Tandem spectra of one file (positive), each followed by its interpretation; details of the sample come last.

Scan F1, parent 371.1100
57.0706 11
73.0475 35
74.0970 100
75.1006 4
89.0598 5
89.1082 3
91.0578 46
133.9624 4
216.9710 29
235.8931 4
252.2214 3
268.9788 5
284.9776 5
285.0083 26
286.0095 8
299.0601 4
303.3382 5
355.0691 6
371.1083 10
Unknown. RT = 169 s

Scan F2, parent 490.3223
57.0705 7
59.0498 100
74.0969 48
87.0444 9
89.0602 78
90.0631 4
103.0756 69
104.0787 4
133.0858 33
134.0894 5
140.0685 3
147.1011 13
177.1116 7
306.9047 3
The ion is C21H48NO11+. Likely class: Organooxygen compounds. Estimated probability 0.92. RT = 170 s.
Peak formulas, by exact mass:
- 57.0705 = C4H9+
- 59.0498 = C3H7O+
- 87.0444 = C4H7O2+
- 89.0602 = C4H9O2+
- 103.0756 = C5H11O2+
- 147.1011 = C7H15O3+
- 177.1116 = C8H17O4+

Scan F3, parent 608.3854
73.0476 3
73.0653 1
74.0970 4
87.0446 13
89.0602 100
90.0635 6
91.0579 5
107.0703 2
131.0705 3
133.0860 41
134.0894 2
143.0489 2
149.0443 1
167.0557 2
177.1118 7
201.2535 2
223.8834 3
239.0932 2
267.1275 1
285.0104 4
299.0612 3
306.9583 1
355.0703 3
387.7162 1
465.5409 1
Formula C26H54O14, ion [M+NH4]+. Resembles HO-PEG13-OH (OCCOCCOCCOCCOCCOCCOCCOCCOCCOCCOCCOCCOCCO) but not peak for peak; possibly an isomer. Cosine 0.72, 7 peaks. RT = 172 s.
Peak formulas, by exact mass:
- 73.0653 = C4H9O+
- 87.0446 = C4H7O2+
- 89.0602 = C4H9O2+
- 177.1118 = C8H17O4+

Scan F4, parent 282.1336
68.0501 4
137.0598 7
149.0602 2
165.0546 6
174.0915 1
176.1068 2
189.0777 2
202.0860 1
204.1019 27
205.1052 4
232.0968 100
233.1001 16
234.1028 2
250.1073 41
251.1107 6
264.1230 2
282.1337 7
C14H20NO5+; most likely C14H19NO5 as [M+H]+. No structure assigned. Estimated probability 0.99. RT = 180 s.
Peak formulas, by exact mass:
- 68.0501 = C4H6N+
- 137.0598 = C8H9O2+
- 165.0546 = C9H9O3+
- 204.1019 = C12H14NO2+ (loss of C2H6O3)
- 232.0968 = C13H14NO3+ (loss of CH6O2)
- 250.1073 = C13H16NO4+ (loss of CH4O)
- 282.1337 = precursor
Structure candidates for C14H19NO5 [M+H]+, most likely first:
- COC1CCN2OC34C=CC(O)CC3(OC(=O)C4)C2C1 (6%)
- COC1CC2=CC(=O)OC23CC1N1CCC(O)C(O)C13 (in silico) (4%)
- something else (90%)

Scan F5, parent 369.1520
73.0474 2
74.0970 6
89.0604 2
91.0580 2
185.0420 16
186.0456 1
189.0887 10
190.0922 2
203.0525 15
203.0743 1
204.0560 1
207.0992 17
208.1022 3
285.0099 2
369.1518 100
C16H26NaO8+; most likely C16H26O8 as [M+Na]+. No structure assigned. This ion alone may not settle the call. Estimated probability 0.91. RT = 181 s.
Peak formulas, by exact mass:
- 89.0604 = C4H9O2+
- 185.0420 = C6H10NaO5+
- 189.0887 = C10H14NaO2+
- 203.0525 = C6H12NaO6+
- 207.0992 = C10H16NaO3+
- 369.1518 = precursor

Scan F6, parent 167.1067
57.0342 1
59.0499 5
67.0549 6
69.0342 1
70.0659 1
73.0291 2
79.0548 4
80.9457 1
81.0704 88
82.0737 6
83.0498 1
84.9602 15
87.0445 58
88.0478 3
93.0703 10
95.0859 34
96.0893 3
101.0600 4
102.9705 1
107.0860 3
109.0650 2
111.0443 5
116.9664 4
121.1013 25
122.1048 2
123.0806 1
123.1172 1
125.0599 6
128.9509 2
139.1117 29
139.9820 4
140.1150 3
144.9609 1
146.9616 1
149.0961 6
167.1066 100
The ion is C10H15O2+. Estimated probability 1.00. RT = 181 s.
Peak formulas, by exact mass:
- 59.0499 = C3H7O+
- 67.0549 = C5H7+
- 79.0548 = C6H7+ (loss of C4H8O2)
- 81.0704 = C6H9+ (loss of C4H6O2)
- 87.0445 = C4H7O2+ (loss of C6H8)
- 93.0703 = C7H9+ (loss of C3H6O2)
- 95.0859 = C7H11+ (loss of C3H4O2)
- 101.0600 = C5H9O2+ (loss of C5H6)
- 111.0443 = C6H7O2+ (loss of C4H8)
- 125.0599 = C7H9O2+ (loss of C3H6)
- 139.1117 = C9H15O+ (loss of CO)
- 149.0961 = C10H13O+ (loss of H2O)
- 167.1066 = precursor

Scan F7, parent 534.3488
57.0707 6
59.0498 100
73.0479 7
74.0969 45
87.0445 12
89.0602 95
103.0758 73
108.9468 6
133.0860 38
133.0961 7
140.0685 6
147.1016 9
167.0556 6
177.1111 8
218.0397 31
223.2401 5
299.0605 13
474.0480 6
The ion is C23H52NO12+. Likely class: Organooxygen compounds. Estimated probability 0.99. RT = 181 s.
Peak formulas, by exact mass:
- 57.0707 = C4H9+
- 59.0498 = C3H7O+
- 87.0445 = C4H7O2+
- 89.0602 = C4H9O2+
- 103.0758 = C5H11O2+
- 147.1016 = C7H15O3+
- 167.0556 = C5H11O6+

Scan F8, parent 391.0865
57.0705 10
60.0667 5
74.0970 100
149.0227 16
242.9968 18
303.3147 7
Unassigned. RT = 183 s

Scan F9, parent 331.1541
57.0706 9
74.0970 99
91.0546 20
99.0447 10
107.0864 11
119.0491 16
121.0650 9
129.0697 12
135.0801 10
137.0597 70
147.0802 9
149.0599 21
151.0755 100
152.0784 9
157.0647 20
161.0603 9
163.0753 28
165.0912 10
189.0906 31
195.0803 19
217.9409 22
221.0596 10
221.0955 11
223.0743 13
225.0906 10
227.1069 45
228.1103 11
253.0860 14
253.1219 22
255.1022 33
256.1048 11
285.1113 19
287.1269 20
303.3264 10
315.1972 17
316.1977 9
C19H23O5+; most likely C19H22O5 as [M+H]+. No structure assigned. Estimated probability 0.91. RT = 185 s.
Peak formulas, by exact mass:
- 57.0706 = C4H9+
- 91.0546 = C7H7+
- 99.0447 = C5H7O2+
- 107.0864 = C8H11+
- 119.0491 = C8H7O+
- 121.0650 = C8H9O+
- 129.0697 = C10H9+
- 135.0801 = C9H11O+
- 137.0597 = C8H9O2+
- 147.0802 = C10H11O+
- 149.0599 = C9H9O2+
- 151.0755 = C9H11O2+
- 157.0647 = C11H9O+
- 161.0603 = C10H9O2+
- 163.0753 = C10H11O2+
- 165.0912 = C10H13O2+
- 189.0906 = C12H13O2+
- 195.0803 = C14H11O+
- 221.0955 = C16H13O+
- 225.0906 = C15H13O2+
- 227.1069 = C15H15O2+
- 253.0860 = C16H13O3+ (loss of C3H10O2)
- 253.1219 = C17H17O2+ (loss of C2H6O3)
- 255.1022 = C16H15O3+ (loss of C3H8O2)

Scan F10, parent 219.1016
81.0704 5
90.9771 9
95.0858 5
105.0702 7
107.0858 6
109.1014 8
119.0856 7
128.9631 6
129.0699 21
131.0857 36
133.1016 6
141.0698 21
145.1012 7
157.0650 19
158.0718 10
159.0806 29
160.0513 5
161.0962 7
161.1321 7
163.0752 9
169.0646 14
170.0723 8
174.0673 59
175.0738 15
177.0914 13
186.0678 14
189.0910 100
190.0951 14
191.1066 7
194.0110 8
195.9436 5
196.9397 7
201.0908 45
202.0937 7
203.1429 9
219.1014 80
The ion is C13H15O3+. Estimated probability 1.00. RT = 190 s.
Peak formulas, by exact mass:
- 81.0704 = C6H9+
- 95.0858 = C7H11+
- 105.0702 = C8H9+
- 107.0858 = C8H11+
- 119.0856 = C9H11+
- 129.0699 = C10H9+ (loss of C3H6O3)
- 131.0857 = C10H11+ (loss of C3H4O3)
- 141.0698 = C11H9+ (loss of C2H6O3)
- 157.0650 = C11H9O+ (loss of C2H6O2)
- 159.0806 = C11H11O+ (loss of C2H4O2)
- 161.0962 = C11H13O+ (loss of C2H2O2)
- 163.0752 = C10H11O2+ (loss of C3H4O)
- 169.0646 = C12H9O+ (loss of CH6O2)
- 174.0673 = C11H10O2+•
- 177.0914 = C11H13O2+ (loss of C2H2O)
- 186.0678 = C12H10O2+•
- 189.0910 = C12H13O2+ (loss of CH2O)
- 191.1066 = C12H15O2+ (loss of CO)
- 201.0908 = C13H13O2+ (loss of H2O)
- 219.1014 = precursor

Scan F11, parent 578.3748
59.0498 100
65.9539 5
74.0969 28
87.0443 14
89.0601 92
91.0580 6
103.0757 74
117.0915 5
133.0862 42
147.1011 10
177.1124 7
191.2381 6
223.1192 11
The ion is C25H56NO13+. Likely class: Organooxygen compounds. Estimated probability 0.99. RT = 190 s.
Peak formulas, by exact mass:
- 59.0498 = C3H7O+
- 87.0443 = C4H7O2+
- 89.0601 = C4H9O2+
- 103.0757 = C5H11O2+
- 117.0915 = C6H13O2+
- 147.1011 = C7H15O3+
- 177.1124 = C8H17O4+

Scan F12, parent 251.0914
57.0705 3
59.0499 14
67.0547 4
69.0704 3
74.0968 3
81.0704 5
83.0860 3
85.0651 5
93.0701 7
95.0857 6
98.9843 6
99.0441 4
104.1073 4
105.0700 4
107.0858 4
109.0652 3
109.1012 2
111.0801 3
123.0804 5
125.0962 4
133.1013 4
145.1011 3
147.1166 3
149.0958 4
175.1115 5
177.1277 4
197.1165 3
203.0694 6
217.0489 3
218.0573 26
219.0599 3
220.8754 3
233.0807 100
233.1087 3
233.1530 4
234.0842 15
C13H15O5+; most likely C13H14O5 as [M+H]+. No structure assigned. Estimated probability 0.99. RT = 192 s.
Peak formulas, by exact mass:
- 59.0499 = C3H7O+
- 81.0704 = C6H9+
- 85.0651 = C5H9O+
- 93.0701 = C7H9+
- 95.0857 = C7H11+
- 107.0858 = C8H11+
- 123.0804 = C8H11O+
- 218.0573 = C12H10O4+•
- 233.0807 = C13H13O4+ (loss of H2O)
Structure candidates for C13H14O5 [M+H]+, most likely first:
- Phomarcticone A, COc1cc(O)c(CCO)c2oc(C)cc(=O)c12 (11%)
- Citrinin, CC1=C2C(=COC(C)C2C)C(=O)C(C(=O)O)=C1O (6%)
- COc1c(CO)c(O)c2c(=O)cc(C)oc2c1C (in silico) (5%)
- something else (78%)

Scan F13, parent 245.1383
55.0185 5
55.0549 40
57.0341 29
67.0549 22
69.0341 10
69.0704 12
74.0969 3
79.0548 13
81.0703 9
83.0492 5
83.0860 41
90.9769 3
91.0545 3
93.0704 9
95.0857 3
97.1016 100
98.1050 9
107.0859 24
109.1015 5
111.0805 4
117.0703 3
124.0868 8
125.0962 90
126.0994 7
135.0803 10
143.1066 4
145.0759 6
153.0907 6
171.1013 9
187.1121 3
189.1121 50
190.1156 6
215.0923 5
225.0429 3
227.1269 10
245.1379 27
The ion is C12H21O5+. Estimated probability 1.00. RT = 192 s.
Peak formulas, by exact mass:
- 55.0185 = C3H3O+
- 55.0549 = C4H7+
- 57.0341 = C3H5O+
- 67.0549 = C5H7+
- 69.0341 = C4H5O+
- 69.0704 = C5H9+
- 79.0548 = C6H7+
- 81.0703 = C6H9+
- 83.0492 = C5H7O+
- 83.0860 = C6H11+
- 93.0704 = C7H9+
- 97.1016 = C7H13+
- 107.0859 = C8H11+
- 109.1015 = C8H13+
- 125.0962 = C8H13O+
- 135.0803 = C9H11O+
- 143.1066 = C8H15O2+
- 153.0907 = C9H13O2+ (loss of C3H8O3)
- 171.1013 = C9H15O3+ (loss of C3H6O2)
- 189.1121 = C9H17O4+ (loss of C3H4O)
- 215.0923 = C10H15O5+ (loss of C2H6)
- 245.1379 = precursor

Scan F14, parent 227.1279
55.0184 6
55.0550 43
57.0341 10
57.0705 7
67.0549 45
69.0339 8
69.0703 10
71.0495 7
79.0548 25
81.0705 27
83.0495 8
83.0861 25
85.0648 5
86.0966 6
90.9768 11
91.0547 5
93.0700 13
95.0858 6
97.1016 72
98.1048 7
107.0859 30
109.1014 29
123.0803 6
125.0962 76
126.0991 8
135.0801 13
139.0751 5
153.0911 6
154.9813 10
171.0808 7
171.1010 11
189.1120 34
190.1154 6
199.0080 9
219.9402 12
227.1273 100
The ion is C12H19O4+. Estimated probability 0.99. RT = 192 s.
Peak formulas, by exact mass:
- 55.0184 = C3H3O+
- 55.0550 = C4H7+
- 57.0341 = C3H5O+
- 57.0705 = C4H9+
- 67.0549 = C5H7+
- 69.0339 = C4H5O+
- 69.0703 = C5H9+
- 71.0495 = C4H7O+
- 79.0548 = C6H7+
- 81.0705 = C6H9+
- 83.0495 = C5H7O+
- 83.0861 = C6H11+
- 85.0648 = C5H9O+
- 91.0547 = C7H7+
- 93.0700 = C7H9+
- 95.0858 = C7H11+
- 97.1016 = C7H13+
- 107.0859 = C8H11+
- 109.1014 = C8H13+
- 123.0803 = C8H11O+
- 125.0962 = C8H13O+
- 135.0801 = C9H11O+ (loss of C3H8O3)
- 139.0751 = C8H11O2+ (loss of C4H8O2)
- 153.0911 = C9H13O2+ (loss of C3H6O2)
- 171.1010 = C9H15O3+ (loss of C3H4O)
- 189.1120 = C9H17O4+ (loss of C3H2)
- 227.1273 = precursor

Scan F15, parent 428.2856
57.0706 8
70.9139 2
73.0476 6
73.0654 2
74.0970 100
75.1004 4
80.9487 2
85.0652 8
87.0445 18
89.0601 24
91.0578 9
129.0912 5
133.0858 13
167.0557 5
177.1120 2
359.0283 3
The ion is C19H42NO9+. Likely class: Organooxygen compounds. Estimated probability 0.97. RT = 198 s.
Peak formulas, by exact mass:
- 57.0706 = C4H9+
- 85.0652 = C5H9O+
- 87.0445 = C4H7O2+
- 89.0601 = C4H9O2+
- 129.0912 = C7H13O2+
- 167.0557 = C5H11O6+

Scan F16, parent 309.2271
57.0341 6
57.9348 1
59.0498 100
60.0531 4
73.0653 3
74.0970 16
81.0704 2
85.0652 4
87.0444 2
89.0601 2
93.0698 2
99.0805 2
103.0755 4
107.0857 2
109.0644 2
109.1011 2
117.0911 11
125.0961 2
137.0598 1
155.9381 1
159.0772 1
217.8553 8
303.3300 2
C15H33O6+; most likely C15H32O6 as [M+H]+. No structure assigned. Likely class: Organooxygen compounds. Estimated probability 0.95. RT = 200 s.
Peak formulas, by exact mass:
- 57.0341 = C3H5O+
- 59.0498 = C3H7O+
- 85.0652 = C5H9O+
- 117.0911 = C6H13O2+
Structure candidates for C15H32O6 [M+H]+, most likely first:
- PPG (5), CC(O)COC(C)COC(C)COC(C)COC(C)CO (28%)
- CC(O)COCC(C)OC(C)COCC(C)OC(C)CO (8%)
- CC(O)COC(C)COCC(C)OCC(C)OCC(C)O (4%)
- OCCCOCCCOCCCOCCCOCCCO (3%)
- something else (57%)

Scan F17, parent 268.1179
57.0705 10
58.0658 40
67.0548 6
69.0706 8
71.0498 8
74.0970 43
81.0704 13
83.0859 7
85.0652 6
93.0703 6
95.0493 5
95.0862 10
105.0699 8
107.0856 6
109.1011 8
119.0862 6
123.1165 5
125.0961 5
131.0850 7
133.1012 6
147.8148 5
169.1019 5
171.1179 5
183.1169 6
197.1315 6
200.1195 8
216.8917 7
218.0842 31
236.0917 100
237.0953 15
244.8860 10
The ion is C13H18NO5+. Estimated probability 0.96. RT = 201 s.
Peak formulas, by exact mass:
- 57.0705 = C4H9+
- 58.0658 = C3H8N+
- 67.0548 = C5H7+
- 69.0706 = C5H9+
- 71.0498 = C4H7O+
- 74.0970 = C4H12N+
- 81.0704 = C6H9+
- 83.0859 = C6H11+
- 85.0652 = C5H9O+
- 93.0703 = C7H9+
- 95.0493 = C6H7O+
- 95.0862 = C7H11+
- 105.0699 = C8H9+
- 107.0856 = C8H11+
- 109.1011 = C8H13+
- 119.0862 = C9H11+
- 125.0961 = C8H13O+
- 131.0850 = C10H11+
- 236.0917 = C12H14NO4+ (loss of CH4O)

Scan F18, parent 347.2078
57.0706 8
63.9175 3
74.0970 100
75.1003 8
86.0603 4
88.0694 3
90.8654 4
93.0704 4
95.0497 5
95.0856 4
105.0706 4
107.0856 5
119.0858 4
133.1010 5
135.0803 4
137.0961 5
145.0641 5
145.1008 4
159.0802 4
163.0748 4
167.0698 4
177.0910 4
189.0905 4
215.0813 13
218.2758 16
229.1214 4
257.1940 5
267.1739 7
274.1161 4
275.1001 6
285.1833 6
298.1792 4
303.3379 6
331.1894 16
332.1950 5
No annotation. RT = 202 s

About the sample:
Source given for the study: environmental samples
MS platform: Q Exactive HF
Preparation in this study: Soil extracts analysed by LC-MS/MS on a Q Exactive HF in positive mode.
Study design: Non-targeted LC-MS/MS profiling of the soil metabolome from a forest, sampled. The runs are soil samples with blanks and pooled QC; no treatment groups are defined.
Run details: setting: forest; method: positive mode LC-MS/MS, Q Exactive HF; material: forest soil
Data set: Tuebingen Forest Soil Meta-Metabolome
